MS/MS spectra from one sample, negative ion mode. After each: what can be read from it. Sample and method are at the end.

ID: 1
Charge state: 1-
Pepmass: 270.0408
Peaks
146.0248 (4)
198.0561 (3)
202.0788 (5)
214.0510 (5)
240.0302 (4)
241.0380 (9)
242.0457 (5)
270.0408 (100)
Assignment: Likely formula C14H9NO5 ([M-H]-, ion C14H8NO5-). (p = 0.93).
Fragment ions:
  198.0561 = C12H8NO2- loss of C2O3
  214.0510 = C12H8NO3- loss of C2O2
  241.0380 = C13H7NO4-•
  242.0457 = C13H8NO4- loss of CO
  270.0408 = precursor
Structure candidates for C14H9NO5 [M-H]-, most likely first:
  3,7-dihydroxy-5H-[1,3]dioxolo[4,5-j]phenanthridin-6-one, O=c1[nH]c2cc(O)ccc2c2cc3c(c(O)c12)OCO3 20%
  4,7-dihydroxy-5H-[1,3]dioxolo[4,5-j]phenanthridin-6-one, Oc1cccc2c1nc(O)c1c(O)c3c(cc12)OCO3 10%
  3-amino-1,2,8-trihydroxyanthracene-9,10-dione, Nc1cc2c(c(O)c1O)C(=O)c1c(O)cccc1C2=O (in silico) 3%
  not listed 67%

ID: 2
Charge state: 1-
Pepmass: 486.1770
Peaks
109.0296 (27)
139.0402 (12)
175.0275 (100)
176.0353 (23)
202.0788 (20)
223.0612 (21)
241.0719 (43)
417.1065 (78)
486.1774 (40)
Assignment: Formula C25H29NO9 ([M-H]-), rings plus double bonds: 12. No structure assigned.
Fragment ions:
  109.0296 = C6H5O2-
  139.0402 = C7H7O3-
  175.0275 = C9H5NO3-•
  176.0353 = C9H6NO3-
  223.0612 = C11H11O5-
  241.0719 = C11H13O6-
  417.1065 = C20H19NO9-•
  486.1774 = precursor

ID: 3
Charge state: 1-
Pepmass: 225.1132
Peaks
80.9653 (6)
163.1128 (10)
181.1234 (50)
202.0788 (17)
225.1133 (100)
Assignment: Likely formula C12H18O4 ([M-H]-, ion C12H17O4-). (p = 0.98).
Fragment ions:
  163.1128 = C11H15O- loss of CH2O3
  181.1234 = C11H17O2- loss of CO2
  225.1133 = precursor

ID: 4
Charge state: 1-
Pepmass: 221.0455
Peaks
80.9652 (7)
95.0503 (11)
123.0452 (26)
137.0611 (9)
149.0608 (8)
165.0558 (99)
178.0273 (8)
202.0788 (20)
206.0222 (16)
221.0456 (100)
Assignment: Likely formula C11H10O5 ([M-H]-, ion C11H9O5-). (p = 0.97).
Fragment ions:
  123.0452 = C7H7O2- loss of C4H2O3
  137.0611 = C8H9O2- loss of C3O3
  149.0608 = C9H9O2- loss of C2O3
  165.0558 = C9H9O3- loss of C2O2
  206.0222 = C10H6O5-•
  221.0456 = precursor

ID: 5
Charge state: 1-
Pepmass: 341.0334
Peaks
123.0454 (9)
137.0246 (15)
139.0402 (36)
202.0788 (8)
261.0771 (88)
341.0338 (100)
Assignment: Likely formula C14H14O8S ([M-H]-, ion C14H13O8S-). Class: Benzene and substituted derivatives. (p = 0.99).
Fragment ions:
  123.0454 = C7H7O2-
  137.0246 = C7H5O3-
  139.0402 = C7H7O3-
  261.0771 = C14H13O5- loss of SO3
  341.0338 = precursor
Structure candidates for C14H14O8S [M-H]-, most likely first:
  Cc1cc(O)c(O)c(Oc2c(O)cc(C)cc2OS(=O)(=O)O)c1 (in silico) 5%
  Cc1cc(O)c(O)c(Oc2cc(C)cc(OS(=O)(=O)O)c2O)c1 (in silico) 3%
  Cc1cc(O)c(O)c(Oc2cc(C)cc(O)c2OS(=O)(=O)O)c1 (in silico) 3%
  not listed 89%

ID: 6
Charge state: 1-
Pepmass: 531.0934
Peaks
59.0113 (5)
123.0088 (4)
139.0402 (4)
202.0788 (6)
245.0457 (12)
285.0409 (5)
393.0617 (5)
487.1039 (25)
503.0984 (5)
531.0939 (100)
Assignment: Likely formula C28H20O11 ([M-H]-, ion C28H19O11-). (p = 0.75).
Fragment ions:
  139.0402 = C7H7O3-
  245.0457 = C13H9O5-
  285.0409 = C15H9O6-
  393.0617 = C21H13O8-
  487.1039 = C27H19O9- loss of CO2
  503.0984 = C27H19O10- loss of CO
  531.0939 = precursor

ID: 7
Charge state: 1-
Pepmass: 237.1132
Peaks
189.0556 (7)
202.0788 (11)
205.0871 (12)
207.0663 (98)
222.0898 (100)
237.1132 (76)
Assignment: Likely formula C13H18O4 ([M-H]-, ion C13H17O4-). (p = 0.99).
Fragment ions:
  189.0556 = C11H9O3- loss of C2H8O
  205.0871 = C12H13O3- loss of CH4O
  207.0663 = C11H11O4- loss of C2H6
  222.0898 = C12H14O4-•
  237.1132 = precursor

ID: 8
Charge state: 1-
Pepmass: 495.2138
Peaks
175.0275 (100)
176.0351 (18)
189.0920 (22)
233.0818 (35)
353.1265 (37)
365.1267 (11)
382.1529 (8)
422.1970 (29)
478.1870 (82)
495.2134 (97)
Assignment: Likely formula C27H32N2O7 ([M-H]-, ion C27H31N2O7-). (p = 0.94).
Fragment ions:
  175.0275 = C9H5NO3-•
  176.0351 = C9H6NO3-
  189.0920 = C12H13O2-
  233.0818 = C13H13O4-
  353.1265 = C20H19NO5-•
  365.1267 = C21H19NO5-•
  422.1970 = C25H28NO5- loss of C2H3NO2
  478.1870 = C27H28NO7- loss of NH3
  495.2134 = precursor

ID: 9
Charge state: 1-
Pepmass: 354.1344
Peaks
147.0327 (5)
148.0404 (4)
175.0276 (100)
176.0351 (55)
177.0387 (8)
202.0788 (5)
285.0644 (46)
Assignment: Likely formula C20H21NO5 ([M-H]-, ion C20H20NO5-). (p = 0.78).
Fragment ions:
  148.0404 = C8H6NO2-
  175.0276 = C9H5NO3-•
  176.0351 = C9H6NO3-
  285.0644 = C15H11NO5-•

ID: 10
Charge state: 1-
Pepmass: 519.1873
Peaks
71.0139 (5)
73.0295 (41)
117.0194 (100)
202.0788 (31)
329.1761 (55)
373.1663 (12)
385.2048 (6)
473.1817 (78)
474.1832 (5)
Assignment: The ion is C26H31O11-. (p = 0.99).
Fragment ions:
  71.0139 = C3H3O2-
  73.0295 = C3H5O2-
  117.0194 = C4H5O4-
  329.1761 = C20H25O4-
  373.1663 = C21H25O6-
  473.1817 = C25H29O9- loss of CH2O2

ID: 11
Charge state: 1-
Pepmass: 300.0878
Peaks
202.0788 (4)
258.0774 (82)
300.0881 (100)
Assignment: Likely formula C16H15NO5 ([M-H]-, ion C16H14NO5-). Class: Benzene and substituted derivatives. (p = 0.98).
Fragment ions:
  258.0774 = C14H12NO4- loss of C2H2O
  300.0881 = precursor

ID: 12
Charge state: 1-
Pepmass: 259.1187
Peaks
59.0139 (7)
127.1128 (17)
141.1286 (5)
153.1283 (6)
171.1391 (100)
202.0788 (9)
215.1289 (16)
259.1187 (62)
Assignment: Likely formula C12H20O6 ([M-H]-, ion C12H19O6-). (p = 0.82).
Fragment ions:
  59.0139 = C2H3O2-
  127.1128 = C8H15O-
  141.1286 = C9H17O-
  153.1283 = C10H17O-
  171.1391 = C10H19O2- loss of C2O4
  215.1289 = C11H19O4- loss of CO2
  259.1187 = precursor
